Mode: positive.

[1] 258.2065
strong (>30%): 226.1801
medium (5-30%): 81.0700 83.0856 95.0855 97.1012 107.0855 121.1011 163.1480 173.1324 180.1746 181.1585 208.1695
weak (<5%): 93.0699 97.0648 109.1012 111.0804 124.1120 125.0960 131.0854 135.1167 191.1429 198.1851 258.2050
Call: C14H28NO3+; most likely C14H27NO3 as [M+H]+. No structure assigned. Likely class: Fatty Acyls. Confidence 0.99. Elutes at 9.1 min.
Chance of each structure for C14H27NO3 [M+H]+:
  COC(=O)CCCCCCCCCCCC(N)=O (in silico) 0.09
  14-amino-14-oxotetradecanoic acid, NC(=O)CCCCCCCCCCCCC(=O)O (in silico) 0.03
  none of these 0.88
Fragment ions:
  81.0700 = C6H9+ (C8H19NO3 lost)
  83.0856 = C6H11+ (C8H17NO3 lost)
  93.0699 = C7H9+ (C7H19NO3 lost)
  95.0855 = C7H11+ (C7H17NO3 lost)
  97.1012 = C7H13+ (C7H15NO3 lost)
  107.0855 = C8H11+ (C6H17NO3 lost)
  121.1011 = C9H13+ (C5H15NO3 lost)
  163.1480 = C12H19+ (C2H9NO3 lost)
  173.1324 = C13H17+ (CH11NO3 lost)
  180.1746 = C12H22N+ (C2H6O3 lost)
  181.1585 = C12H21O+ (C2H7NO2 lost)
  198.1851 = C12H24NO+ (C2H4O2 lost)
  208.1695 = C13H22NO+ (CH6O2 lost)
  226.1801 = C13H24NO2+ (CH4O lost)
  258.2050 = C14H28NO3+ (precursor)

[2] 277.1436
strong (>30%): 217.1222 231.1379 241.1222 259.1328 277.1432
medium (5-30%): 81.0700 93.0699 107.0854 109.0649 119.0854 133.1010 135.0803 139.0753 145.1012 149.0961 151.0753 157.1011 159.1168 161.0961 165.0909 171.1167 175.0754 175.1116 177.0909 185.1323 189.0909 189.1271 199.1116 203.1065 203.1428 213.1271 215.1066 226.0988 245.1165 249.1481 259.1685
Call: Composition C16H21O4+; not identified further. Confidence 1.00. Elutes at 9.1 min.
Fragment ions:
  81.0700 = C6H9+ (C10H12O4 lost)
  93.0699 = C7H9+ (C9H12O4 lost)
  107.0854 = C8H11+ (C8H10O4 lost)
  109.0649 = C7H9O+ (C9H12O3 lost)
  119.0854 = C9H11+ (C7H10O4 lost)
  133.1010 = C10H13+ (C6H8O4 lost)
  135.0803 = C9H11O+ (C7H10O3 lost)
  139.0753 = C8H11O2+ (C8H10O2 lost)
  145.1012 = C11H13+ (C5H8O4 lost)
  149.0961 = C10H13O+ (C6H8O3 lost)
  151.0753 = C9H11O2+ (C7H10O2 lost)
  157.1011 = C12H13+ (C4H8O4 lost)
  159.1168 = C12H15+ (C4H6O4 lost)
  161.0961 = C11H13O+ (C5H8O3 lost)
  165.0909 = C10H13O2+ (C6H8O2 lost)
  171.1167 = C13H15+ (C3H6O4 lost)
  175.0754 = C11H11O2+ (C5H10O2 lost)
  175.1116 = C12H15O+ (C4H6O3 lost)
  177.0909 = C11H13O2+ (C5H8O2 lost)
  185.1323 = C14H17+ (C2H4O4 lost)
  189.0909 = C12H13O2+ (C4H8O2 lost)
  189.1271 = C13H17O+ (C3H4O3 lost)
  199.1116 = C14H15O+ (C2H6O3 lost)
  203.1065 = C13H15O2+ (C3H6O2 lost)
  203.1428 = C14H19O+ (C2H2O3 lost)
  213.1271 = C15H17O+ (CH2O2 + H2O lost)
  215.1066 = C14H15O2+ (C2H6O2 lost)
  217.1222 = C14H17O2+ (C2H4O2 lost)
  231.1379 = C15H19O2+ (CH2O2 lost)
  241.1222 = C16H17O2+ (2 H2O lost)
  245.1165 = C15H17O3+ (CH4O lost)
  249.1481 = C15H21O3+ (CO lost)
  259.1328 = C16H19O3+ (H2O lost)
  277.1432 = C16H21O4+ (precursor)

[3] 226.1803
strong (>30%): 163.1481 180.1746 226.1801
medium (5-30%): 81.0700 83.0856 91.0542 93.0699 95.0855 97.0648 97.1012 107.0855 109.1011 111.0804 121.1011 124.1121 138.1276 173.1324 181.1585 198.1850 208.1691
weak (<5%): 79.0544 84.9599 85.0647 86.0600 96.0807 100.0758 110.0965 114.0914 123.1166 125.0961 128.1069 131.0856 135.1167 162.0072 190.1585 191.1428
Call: Level 3: related to the [M+H-H2O]+ ion of Brassylic acid, O=C(O)CCCCCCCCCCCC(=O)O, with +HN -O (-0.9840 Da). 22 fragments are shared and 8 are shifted. Ion formula C13H24NO2+. Suggests O replaced by NH (such as acid to amide). Treat the relationship as a lead only. Co-elutes with scan 1, which gives this ion as a fragment: possibly formed in the source. Elutes at 9.1 min.
Fragment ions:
  79.0544 = C6H7+ (C7H17NO2 lost)
  81.0700 = C6H9+ (C7H15NO2 lost)
  83.0856 = C6H11+ (C7H13NO2 lost)
  85.0647 = C5H9O+ (C8H15NO lost)
  91.0542 = C7H7+ (C6H17NO2 lost)
  93.0699 = C7H9+ (C6H15NO2 lost)
  95.0855 = C7H11+ (C6H13NO2 lost)
  96.0807 = C6H10N+ (C7H14O2 lost)
  97.0648 = C6H9O+ (C7H15NO lost)
  97.1012 = C7H13+ (C6H11NO2 lost)
  100.0758 = C5H10NO+ (C8H14O lost)
  107.0855 = C8H11+ (C5H13NO2 lost)
  109.1011 = C8H13+ (C5H11NO2 lost)
  110.0965 = C7H12N+ (C6H12O2 lost)
  111.0804 = C7H11O+ (C6H13NO lost)
  114.0914 = C6H12NO+ (C7H12O lost)
  121.1011 = C9H13+ (C4H11NO2 lost)
  123.1166 = C9H15+ (C4H9NO2 lost)
  124.1121 = C8H14N+ (C5H10O2 lost)
  125.0961 = C8H13O+ (C5H11NO lost)
  128.1069 = C7H14NO+ (C6H10O lost)
  131.0856 = C10H11+ (C3H13NO2 lost)
  135.1167 = C10H15+ (C3H9NO2 lost)
  138.1276 = C9H16N+ (C4H8O2 lost)
  163.1481 = C12H19+ (CH5NO2 lost)
  173.1324 = C13H17+ (2 H2O + NH3 lost)
  180.1746 = C12H22N+ (CH2O2 lost)
  181.1585 = C12H21O+ (CH3NO lost)
  190.1585 = C13H20N+ (2 H2O lost)
  191.1428 = C13H19O+ (H2O + NH3 lost)
  208.1691 = C13H22NO+ (H2O lost)
  226.1801 = C13H24NO2+ (precursor)

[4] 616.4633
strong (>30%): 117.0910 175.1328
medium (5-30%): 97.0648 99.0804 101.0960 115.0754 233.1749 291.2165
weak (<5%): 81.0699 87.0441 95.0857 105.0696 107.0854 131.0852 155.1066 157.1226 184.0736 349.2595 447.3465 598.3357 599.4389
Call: PPG (10), CC(O)COC(C)COC(C)COC(C)COC(C)COC(C)COC(C)COC(C)COC(C)COC(C)CO or a close isomer (C30H62O11, [M+NH4]+). Likely class: Organooxygen compounds. Confidence 0.93. Elutes at 9.1 min.
Chance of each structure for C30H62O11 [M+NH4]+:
  PPG (10), CC(O)COC(C)COC(C)COC(C)COC(C)COC(C)COC(C)COC(C)COC(C)COC(C)CO 0.47
  CC(O)COC(C)COC(C)COC(C)COC(C)COCC(C)OCC(C)OCC(C)OCC(C)OCC(C)O 0.10
  none of these 0.43
Fragment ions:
  97.0648 = C6H9O+
  99.0804 = C6H11O+
  101.0960 = C6H13O+
  115.0754 = C6H11O2+
  117.0910 = C6H13O2+
  175.1328 = C9H19O3+
  233.1749 = C12H25O4+
  291.2165 = C15H31O5+

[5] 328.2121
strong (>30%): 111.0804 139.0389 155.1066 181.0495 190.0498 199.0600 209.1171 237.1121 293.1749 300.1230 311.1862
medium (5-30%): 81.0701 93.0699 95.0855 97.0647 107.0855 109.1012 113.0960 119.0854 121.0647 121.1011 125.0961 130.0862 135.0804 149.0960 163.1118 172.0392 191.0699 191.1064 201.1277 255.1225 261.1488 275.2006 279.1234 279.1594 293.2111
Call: C17H30NO5+; most likely C17H26O5 as [M+NH4]+. No structure assigned. Confidence 0.95. Elutes at 9.3 min.
Fragment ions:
  81.0701 = C6H9+
  93.0699 = C7H9+
  95.0855 = C7H11+
  97.0647 = C6H9O+
  107.0855 = C8H11+
  109.1012 = C8H13+
  111.0804 = C7H11O+
  113.0960 = C7H13O+
  119.0854 = C9H11+
  121.0647 = C8H9O+
  121.1011 = C9H13+
  125.0961 = C8H13O+
  135.0804 = C9H11O+ (C8H19NO4 lost)
  139.0389 = C7H7O3+ (C10H23NO2 lost)
  149.0960 = C10H13O+ (C7H17NO4 lost)
  155.1066 = C9H15O2+ (C8H15NO3 lost)
  163.1118 = C11H15O+ (C6H15NO4 lost)
  199.0600 = C9H11O5+ (C8H19N lost)
  201.1277 = C14H17O+ (C3H13NO4 lost)
  209.1171 = C12H17O3+ (C5H13NO2 lost)
  255.1225 = C13H19O5+ (C4H11N lost)
  261.1488 = C16H21O3+ (CH9NO2 lost)
  279.1594 = C16H23O4+ (CH7NO lost)
  293.1749 = C17H25O4+ (H2O + NH3 lost)
  311.1862 = C17H27O5+ (NH3 lost)

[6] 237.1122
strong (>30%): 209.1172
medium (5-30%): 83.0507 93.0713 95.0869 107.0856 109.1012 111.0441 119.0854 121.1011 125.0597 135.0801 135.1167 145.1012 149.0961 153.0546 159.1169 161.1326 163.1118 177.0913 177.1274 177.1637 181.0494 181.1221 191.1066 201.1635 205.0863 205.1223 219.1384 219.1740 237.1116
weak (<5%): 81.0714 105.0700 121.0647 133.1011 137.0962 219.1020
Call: Composition C13H17O4+; not identified further. Confidence 0.99. Elutes at 9.3 min.
Fragment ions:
  105.0700 = C8H9+ (C5H8O4 lost)
  107.0856 = C8H11+ (C5H6O4 lost)
  109.1012 = C8H13+ (C5H4O4 lost)
  111.0441 = C6H7O2+ (C7H10O2 lost)
  119.0854 = C9H11+ (C4H6O4 lost)
  121.0647 = C8H9O+ (C5H8O3 lost)
  121.1011 = C9H13+ (C4H4O4 lost)
  125.0597 = C7H9O2+ (C6H8O2 lost)
  133.1011 = C10H13+ (C3H4O4 lost)
  135.0801 = C9H11O+ (C4H6O3 lost)
  135.1167 = C10H15+ (C3H2O4 lost)
  137.0962 = C9H13O+ (C4H4O3 lost)
  145.1012 = C11H13+ (C2H4O4 lost)
  149.0961 = C10H13O+ (C3H4O3 lost)
  153.0546 = C8H9O3+ (C5H8O lost)
  159.1169 = C12H15+ (CH2O4 lost)
  163.1118 = C11H15O+ (C2H2O3 lost)
  177.0913 = C11H13O2+ (C2H4O2 lost)
  181.0494 = C9H9O4+ (C4H8 lost)
  181.1221 = C11H17O2+ (C2O2 lost)
  191.1066 = C12H15O2+ (CH2O2 lost)
  205.0863 = C12H13O3+ (CH4O lost)
  209.1172 = C12H17O3+ (CO lost)
  219.1020 = C13H15O3+ (H2O lost)
  237.1116 = C13H17O4+ (precursor)

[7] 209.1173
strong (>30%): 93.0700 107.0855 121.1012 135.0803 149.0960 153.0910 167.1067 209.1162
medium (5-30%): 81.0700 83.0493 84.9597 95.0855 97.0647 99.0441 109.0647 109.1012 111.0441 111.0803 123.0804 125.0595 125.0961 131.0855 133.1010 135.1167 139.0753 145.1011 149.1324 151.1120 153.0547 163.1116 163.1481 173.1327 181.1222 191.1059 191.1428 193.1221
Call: Composition C12H17O3+; not identified further. Confidence 0.99. Elutes at 9.3 min.
Fragment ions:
  81.0700 = C6H9+ (C6H8O3 lost)
  83.0493 = C5H7O+ (C7H10O2 lost)
  93.0700 = C7H9+ (C5H8O3 lost)
  95.0855 = C7H11+ (C5H6O3 lost)
  97.0647 = C6H9O+ (C6H8O2 lost)
  99.0441 = C5H7O2+ (C7H10O lost)
  107.0855 = C8H11+ (C4H6O3 lost)
  109.0647 = C7H9O+ (C5H8O2 lost)
  109.1012 = C8H13+ (C4H4O3 lost)
  111.0441 = C6H7O2+ (C6H10O lost)
  111.0803 = C7H11O+ (C5H6O2 lost)
  121.1012 = C9H13+ (C3H4O3 lost)
  123.0804 = C8H11O+ (C4H6O2 lost)
  125.0595 = C7H9O2+ (C5H8O lost)
  125.0961 = C8H13O+ (C4H4O2 lost)
  131.0855 = C10H11+ (C2H6O3 lost)
  133.1010 = C10H13+ (C2H4O3 lost)
  135.0803 = C9H11O+ (C3H6O2 lost)
  135.1167 = C10H15+ (C2H2O3 lost)
  139.0753 = C8H11O2+ (C4H6O lost)
  145.1011 = C11H13+ (CH2O2 + H2O lost)
  149.0960 = C10H13O+ (C2H4O2 lost)
  151.1120 = C10H15O+ (C2H2O2 lost)
  153.0547 = C8H9O3+ (C4H8 lost)
  153.0910 = C9H13O2+ (C3H4O lost)
  163.1116 = C11H15O+ (CH2O2 lost)
  167.1067 = C10H15O2+ (C2H2O lost)
  181.1222 = C11H17O2+ (CO lost)
  191.1059 = C12H15O2+ (H2O lost)
  209.1162 = C12H17O3+ (precursor)

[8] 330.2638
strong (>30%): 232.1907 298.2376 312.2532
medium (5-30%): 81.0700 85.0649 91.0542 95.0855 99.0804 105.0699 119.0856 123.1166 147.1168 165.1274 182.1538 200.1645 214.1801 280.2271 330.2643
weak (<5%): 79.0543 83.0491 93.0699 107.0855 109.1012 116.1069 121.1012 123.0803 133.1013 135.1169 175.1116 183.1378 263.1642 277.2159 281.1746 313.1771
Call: C18H36NO4+; most likely C18H35NO4 as [M+H]+. No structure assigned. Confidence 0.97. Elutes at 9.3 min.
Fragment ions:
  81.0700 = C6H9+
  85.0649 = C5H9O+
  91.0542 = C7H7+
  95.0855 = C7H11+
  99.0804 = C6H11O+
  105.0699 = C8H9+
  107.0855 = C8H11+
  119.0856 = C9H11+
  121.1012 = C9H13+
  123.1166 = C9H15+
  147.1168 = C11H15+ (C7H21NO4 lost)
  165.1274 = C11H17O+ (C7H19NO3 lost)
  175.1116 = C12H15O+ (C6H21NO3 lost)
  182.1538 = C11H20NO+ (C7H16O3 lost)
  200.1645 = C11H22NO2+ (C7H14O2 lost)
  214.1801 = C12H24NO2+ (C6H12O2 lost)
  232.1907 = C12H26NO3+ (C6H10O lost)
  280.2271 = C17H30NO2+ (CH6O2 lost)
  298.2376 = C17H32NO3+ (CH4O lost)
  312.2532 = C18H34NO3+ (H2O lost)
  330.2643 = C18H36NO4+ (precursor)

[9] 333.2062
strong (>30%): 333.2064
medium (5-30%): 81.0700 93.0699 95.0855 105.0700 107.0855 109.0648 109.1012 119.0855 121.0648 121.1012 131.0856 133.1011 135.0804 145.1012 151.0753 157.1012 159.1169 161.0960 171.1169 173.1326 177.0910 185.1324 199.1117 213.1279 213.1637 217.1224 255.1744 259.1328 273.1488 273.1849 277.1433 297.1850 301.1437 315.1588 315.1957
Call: Composition C20H29O4+; not identified further. Confidence 1.00. Elutes at 9.3 min.
Fragment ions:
  81.0700 = C6H9+
  93.0699 = C7H9+
  95.0855 = C7H11+
  105.0700 = C8H9+
  107.0855 = C8H11+
  109.0648 = C7H9O+
  109.1012 = C8H13+
  119.0855 = C9H11+
  121.0648 = C8H9O+
  121.1012 = C9H13+
  131.0856 = C10H11+
  133.1011 = C10H13+
  135.0804 = C9H11O+ (C11H18O3 lost)
  145.1012 = C11H13+ (C9H16O4 lost)
  151.0753 = C9H11O2+ (C11H18O2 lost)
  157.1012 = C12H13+ (C8H16O4 lost)
  159.1169 = C12H15+ (C8H14O4 lost)
  161.0960 = C11H13O+ (C9H16O3 lost)
  171.1169 = C13H15+ (C7H14O4 lost)
  173.1326 = C13H17+ (C7H12O4 lost)
  177.0910 = C11H13O2+ (C9H16O2 lost)
  185.1324 = C14H17+ (C6H12O4 lost)
  199.1117 = C14H15O+ (C6H14O3 lost)
  213.1279 = C15H17O+ (C5H12O3 lost)
  213.1637 = C16H21+ (C4H8O4 lost)
  217.1224 = C14H17O2+ (C6H12O2 lost)
  255.1744 = C18H23O+ (C2H6O3 lost)
  259.1328 = C16H19O3+ (C4H10O lost)
  273.1488 = C17H21O3+ (C3H8O lost)
  273.1849 = C18H25O2+ (C2H4O2 lost)
  277.1433 = C16H21O4+ (C4H8 lost)
  297.1850 = C20H25O2+ (2 H2O lost)
  315.1957 = C20H27O3+ (H2O lost)
  333.2064 = C20H29O4+ (precursor)

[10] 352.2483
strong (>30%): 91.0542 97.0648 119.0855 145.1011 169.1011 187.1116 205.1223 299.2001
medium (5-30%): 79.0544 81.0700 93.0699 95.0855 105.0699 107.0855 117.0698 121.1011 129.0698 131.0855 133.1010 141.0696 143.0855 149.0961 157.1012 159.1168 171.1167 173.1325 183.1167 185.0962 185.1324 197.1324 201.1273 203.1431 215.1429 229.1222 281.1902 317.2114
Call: C20H34NO4+; most likely C20H30O4 as [M+NH4]+. No structure assigned. Confidence 0.99. Elutes at 9.3 min.
Fragment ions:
  79.0544 = C6H7+
  81.0700 = C6H9+
  91.0542 = C7H7+
  93.0699 = C7H9+
  95.0855 = C7H11+
  97.0648 = C6H9O+
  105.0699 = C8H9+
  107.0855 = C8H11+
  117.0698 = C9H9+
  119.0855 = C9H11+
  121.1011 = C9H13+
  129.0698 = C10H9+
  131.0855 = C10H11+
  133.1010 = C10H13+
  141.0696 = C11H9+
  143.0855 = C11H11+
  145.1011 = C11H13+
  149.0961 = C10H13O+
  157.1012 = C12H13+ (C8H21NO4 lost)
  159.1168 = C12H15+ (C8H19NO4 lost)
  169.1011 = C13H13+ (C7H21NO4 lost)
  171.1167 = C13H15+ (C7H19NO4 lost)
  173.1325 = C13H17+ (C7H17NO4 lost)
  183.1167 = C14H15+ (C6H19NO4 lost)
  185.0962 = C13H13O+ (C7H21NO3 lost)
  185.1324 = C14H17+ (C6H17NO4 lost)
  187.1116 = C13H15O+ (C7H19NO3 lost)
  203.1431 = C14H19O+ (C6H15NO3 lost)
  205.1223 = C13H17O2+ (C7H17NO2 lost)
  281.1902 = C20H25O+ (H9NO3 lost)
  299.2001 = C20H27O2+ (2 H2O + NH3 lost)
  317.2114 = C20H29O3+ (H2O + NH3 lost)

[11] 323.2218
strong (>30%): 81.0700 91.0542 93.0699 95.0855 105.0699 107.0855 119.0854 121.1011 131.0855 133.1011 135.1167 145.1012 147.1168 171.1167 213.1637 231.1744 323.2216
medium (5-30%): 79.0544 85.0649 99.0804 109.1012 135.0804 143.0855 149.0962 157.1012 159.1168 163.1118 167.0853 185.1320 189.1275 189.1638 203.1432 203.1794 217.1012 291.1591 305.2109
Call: Composition C19H31O4+; not identified further. Confidence 1.00. Elutes at 9.3 min.
Fragment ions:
  79.0544 = C6H7+
  81.0700 = C6H9+
  85.0649 = C5H9O+
  91.0542 = C7H7+
  93.0699 = C7H9+
  95.0855 = C7H11+
  99.0804 = C6H11O+
  105.0699 = C8H9+
  107.0855 = C8H11+
  109.1012 = C8H13+
  119.0854 = C9H11+
  121.1011 = C9H13+
  131.0855 = C10H11+ (C9H20O4 lost)
  133.1011 = C10H13+ (C9H18O4 lost)
  135.0804 = C9H11O+ (C10H20O3 lost)
  135.1167 = C10H15+ (C9H16O4 lost)
  143.0855 = C11H11+ (C8H20O4 lost)
  145.1012 = C11H13+ (C8H18O4 lost)
  147.1168 = C11H15+ (C8H16O4 lost)
  149.0962 = C10H13O+ (C9H18O3 lost)
  157.1012 = C12H13+ (C7H18O4 lost)
  159.1168 = C12H15+ (C7H16O4 lost)
  163.1118 = C11H15O+ (C8H16O3 lost)
  167.0853 = C13H11+ (C6H20O4 lost)
  171.1167 = C13H15+ (C6H16O4 lost)
  189.1275 = C13H17O+ (C6H14O3 lost)
  189.1638 = C14H21+ (C5H10O4 lost)
  203.1432 = C14H19O+ (C5H12O3 lost)
  203.1794 = C15H23+ (C4H8O4 lost)
  213.1637 = C16H21+ (C3H10O4 lost)
  231.1744 = C16H23O+ (C3H8O3 lost)
  305.2109 = C19H29O3+ (H2O lost)
  323.2216 = C19H31O4+ (precursor)

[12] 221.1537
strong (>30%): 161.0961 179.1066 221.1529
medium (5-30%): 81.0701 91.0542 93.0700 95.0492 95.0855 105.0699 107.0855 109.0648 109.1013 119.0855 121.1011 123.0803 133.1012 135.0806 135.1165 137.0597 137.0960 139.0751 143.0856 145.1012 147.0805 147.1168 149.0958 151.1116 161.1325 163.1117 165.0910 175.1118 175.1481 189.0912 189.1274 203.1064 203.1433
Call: Composition C14H21O2+; not identified further. Confidence 1.00. Elutes at 9.4 min.
Fragment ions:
  81.0701 = C6H9+ (C8H12O2 lost)
  91.0542 = C7H7+ (C7H14O2 lost)
  93.0700 = C7H9+ (C7H12O2 lost)
  95.0492 = C6H7O+ (C8H14O lost)
  95.0855 = C7H11+ (C7H10O2 lost)
  105.0699 = C8H9+ (C6H12O2 lost)
  107.0855 = C8H11+ (C6H10O2 lost)
  109.0648 = C7H9O+ (C7H12O lost)
  109.1013 = C8H13+ (C6H8O2 lost)
  119.0855 = C9H11+ (C5H10O2 lost)
  121.1011 = C9H13+ (C5H8O2 lost)
  123.0803 = C8H11O+ (C6H10O lost)
  133.1012 = C10H13+ (C4H8O2 lost)
  135.0806 = C9H11O+ (C5H10O lost)
  135.1165 = C10H15+ (C4H6O2 lost)
  137.0597 = C8H9O2+ (C6H12 lost)
  137.0960 = C9H13O+ (C5H8O lost)
  139.0751 = C8H11O2+ (C6H10 lost)
  143.0856 = C11H11+ (C3H10O2 lost)
  145.1012 = C11H13+ (C3H8O2 lost)
  147.0805 = C10H11O+ (C4H10O lost)
  147.1168 = C11H15+ (C3H6O2 lost)
  149.0958 = C10H13O+ (C4H8O lost)
  151.1116 = C10H15O+ (C4H6O lost)
  161.0961 = C11H13O+ (C3H8O lost)
  161.1325 = C12H17+ (C2H4O2 lost)
  163.1117 = C11H15O+ (C3H6O lost)
  165.0910 = C10H13O2+ (C4H8 lost)
  175.1118 = C12H15O+ (C2H6O lost)
  175.1481 = C13H19+ (CH2O2 lost)
  179.1066 = C11H15O2+ (C3H6 lost)
  189.1274 = C13H17O+ (CH4O lost)
  203.1433 = C14H19O+ (H2O lost)
  221.1529 = C14H21O2+ (precursor)

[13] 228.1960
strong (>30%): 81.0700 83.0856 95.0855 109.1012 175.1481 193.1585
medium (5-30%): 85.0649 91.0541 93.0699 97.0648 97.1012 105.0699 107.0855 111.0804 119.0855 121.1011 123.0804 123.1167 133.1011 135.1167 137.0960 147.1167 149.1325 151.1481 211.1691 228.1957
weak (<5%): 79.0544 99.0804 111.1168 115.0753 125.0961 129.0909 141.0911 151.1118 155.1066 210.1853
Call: Composition C13H26NO2+; not identified further. Likely class: Fatty Acyls. Confidence 1.00. Elutes at 9.4 min.
Fragment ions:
  79.0544 = C6H7+ (C7H19NO2 lost)
  81.0700 = C6H9+ (C7H17NO2 lost)
  83.0856 = C6H11+ (C7H15NO2 lost)
  85.0649 = C5H9O+ (C8H17NO lost)
  91.0541 = C7H7+ (C6H19NO2 lost)
  93.0699 = C7H9+ (C6H17NO2 lost)
  95.0855 = C7H11+ (C6H15NO2 lost)
  97.0648 = C6H9O+ (C7H17NO lost)
  97.1012 = C7H13+ (C6H13NO2 lost)
  105.0699 = C8H9+ (C5H17NO2 lost)
  107.0855 = C8H11+ (C5H15NO2 lost)
  109.1012 = C8H13+ (C5H13NO2 lost)
  111.0804 = C7H11O+ (C6H15NO lost)
  111.1168 = C8H15+ (C5H11NO2 lost)
  119.0855 = C9H11+ (C4H15NO2 lost)
  121.1011 = C9H13+ (C4H13NO2 lost)
  123.0804 = C8H11O+ (C5H15NO lost)
  123.1167 = C9H15+ (C4H11NO2 lost)
  133.1011 = C10H13+ (C3H13NO2 lost)
  135.1167 = C10H15+ (C3H11NO2 lost)
  147.1167 = C11H15+ (C2H11NO2 lost)
  149.1325 = C11H17+ (C2H9NO2 lost)
  151.1118 = C10H15O+ (C3H11NO lost)
  151.1481 = C11H19+ (C2H7NO2 lost)
  175.1481 = C13H19+ (2 H2O + NH3 lost)
  193.1585 = C13H21O+ (H2O + NH3 lost)
  211.1691 = C13H23O2+ (NH3 lost)
  228.1957 = C13H26NO2+ (precursor)

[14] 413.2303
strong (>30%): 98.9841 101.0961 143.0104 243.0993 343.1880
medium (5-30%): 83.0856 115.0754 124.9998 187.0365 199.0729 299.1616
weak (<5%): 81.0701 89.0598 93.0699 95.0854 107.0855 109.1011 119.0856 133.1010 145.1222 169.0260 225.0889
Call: C18H38O8P+; most likely C18H37O8P as [M+H]+. No structure assigned. Likely class: Organic phosphoric acids and derivatives. Confidence 0.93. Elutes at 9.4 min.
Fragment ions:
  83.0856 = C6H11+
  89.0598 = C4H9O2+
  98.9841 = H4O4P+
  101.0961 = C6H13O+
  115.0754 = C6H11O2+
  124.9998 = C2H6O4P+
  143.0104 = C2H8O5P+
  169.0260 = C4H10O5P+
  187.0365 = C4H12O6P+
  199.0729 = C6H16O5P+
  243.0993 = C8H20O6P+ (C10H18O2 lost)
  299.1616 = C12H28O6P+ (C6H10O2 lost)
  343.1880 = C14H32O7P+ (C4H6O lost)

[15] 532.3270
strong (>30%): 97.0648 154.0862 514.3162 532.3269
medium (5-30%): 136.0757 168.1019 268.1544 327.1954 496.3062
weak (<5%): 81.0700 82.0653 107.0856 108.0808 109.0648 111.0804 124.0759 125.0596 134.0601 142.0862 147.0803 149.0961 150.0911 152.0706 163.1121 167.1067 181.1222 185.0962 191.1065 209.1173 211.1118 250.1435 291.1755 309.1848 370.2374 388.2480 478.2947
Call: C30H46NO7+; most likely C30H45NO7 as [M+H]+. No structure assigned. Confidence 0.85. Elutes at 9.5 min.
Fragment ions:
  82.0653 = C5H8N+
  97.0648 = C6H9O+
  108.0808 = C7H10N+
  136.0757 = C8H10NO+
  142.0862 = C7H12NO2+
  149.0961 = C10H13O+
  154.0862 = C8H12NO2+
  167.1067 = C10H15O2+
  168.1019 = C9H14NO2+
  209.1173 = C12H17O3+
  211.1118 = C15H15O+
  268.1544 = C14H22NO4+
  309.1848 = C21H25O2+
  327.1954 = C21H27O3+
  388.2480 = C23H34NO4+ (C7H12O3 lost)
  496.3062 = C30H42NO5+ (2 H2O lost)
  514.3162 = C30H44NO6+ (H2O lost)
  532.3269 = C30H46NO7+ (precursor)

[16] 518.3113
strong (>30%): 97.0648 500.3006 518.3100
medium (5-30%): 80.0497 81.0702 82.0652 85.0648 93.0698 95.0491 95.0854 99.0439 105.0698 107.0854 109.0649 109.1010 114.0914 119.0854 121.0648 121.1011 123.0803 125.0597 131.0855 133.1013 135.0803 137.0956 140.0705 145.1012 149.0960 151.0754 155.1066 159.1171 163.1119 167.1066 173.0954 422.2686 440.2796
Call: Composition C29H44NO7+; not identified further. Confidence 0.97. Elutes at 9.5 min.
Fragment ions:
  80.0497 = C5H6N+
  81.0702 = C6H9+
  82.0652 = C5H8N+
  85.0648 = C5H9O+
  93.0698 = C7H9+
  95.0491 = C6H7O+
  95.0854 = C7H11+
  97.0648 = C6H9O+
  99.0439 = C5H7O2+
  105.0698 = C8H9+
  107.0854 = C8H11+
  109.0649 = C7H9O+
  109.1010 = C8H13+
  114.0914 = C6H12NO+
  119.0854 = C9H11+
  121.0648 = C8H9O+
  121.1011 = C9H13+
  123.0803 = C8H11O+
  125.0597 = C7H9O2+
  131.0855 = C10H11+
  133.1013 = C10H13+
  135.0803 = C9H11O+
  137.0956 = C9H13O+
  140.0705 = C7H10NO2+
  145.1012 = C11H13+
  149.0960 = C10H13O+
  151.0754 = C9H11O2+
  155.1066 = C9H15O2+
  159.1171 = C12H15+
  163.1119 = C11H15O+
  167.1066 = C10H15O2+
  173.0954 = C12H13O+
  422.2686 = C27H36NO3+ (C2H8O4 lost)
  440.2796 = C27H38NO4+ (C2H6O3 lost)
  500.3006 = C29H42NO6+ (H2O lost)
  518.3100 = C29H44NO7+ (precursor)

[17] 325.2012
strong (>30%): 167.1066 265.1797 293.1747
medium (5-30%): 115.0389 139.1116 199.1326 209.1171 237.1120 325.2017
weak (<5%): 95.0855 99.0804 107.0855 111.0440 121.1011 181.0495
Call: Composition C18H29O5+; not identified further. Confidence 1.00. Elutes at 9.6 min.
Fragment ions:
  99.0804 = C6H11O+
  115.0389 = C5H7O3+
  121.1011 = C9H13+
  139.1116 = C9H15O+ (C9H14O4 lost)
  167.1066 = C10H15O2+ (C8H14O3 lost)
  181.0495 = C9H9O4+ (C9H20O lost)
  199.1326 = C11H19O3+ (C7H10O2 lost)
  209.1171 = C12H17O3+ (C6H12O2 lost)
  237.1120 = C13H17O4+ (C5H12O lost)
  265.1797 = C16H25O3+ (C2H4O2 lost)
  293.1747 = C17H25O4+ (CH4O lost)
  325.2017 = C18H29O5+ (precursor)

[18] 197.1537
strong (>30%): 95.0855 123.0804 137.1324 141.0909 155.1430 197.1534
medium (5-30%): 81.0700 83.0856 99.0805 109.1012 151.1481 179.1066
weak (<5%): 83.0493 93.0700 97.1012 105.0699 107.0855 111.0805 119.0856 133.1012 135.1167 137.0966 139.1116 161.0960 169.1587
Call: Composition C12H21O2+; not identified further. Confidence 1.00. Elutes at 9.6 min.
Fragment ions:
  81.0700 = C6H9+ (C6H12O2 lost)
  83.0856 = C6H11+ (C6H10O2 lost)
  95.0855 = C7H11+ (C5H10O2 lost)
  99.0805 = C6H11O+ (C6H10O lost)
  109.1012 = C8H13+ (C4H8O2 lost)
  123.0804 = C8H11O+ (C4H10O lost)
  135.1167 = C10H15+ (C2H6O2 lost)
  137.1324 = C10H17+ (C2H4O2 lost)
  141.0909 = C8H13O2+ (C4H8 lost)
  151.1481 = C11H19+ (CH2O2 lost)
  155.1430 = C10H19O+ (C2H2O lost)
  169.1587 = C11H21O+ (CO lost)
  197.1534 = C12H21O2+ (precursor)

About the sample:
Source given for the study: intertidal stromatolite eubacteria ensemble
Instrument: Q Exactive
Material: pool water (dissolved organic matter)
Setting: marine water
Site: S9
Method: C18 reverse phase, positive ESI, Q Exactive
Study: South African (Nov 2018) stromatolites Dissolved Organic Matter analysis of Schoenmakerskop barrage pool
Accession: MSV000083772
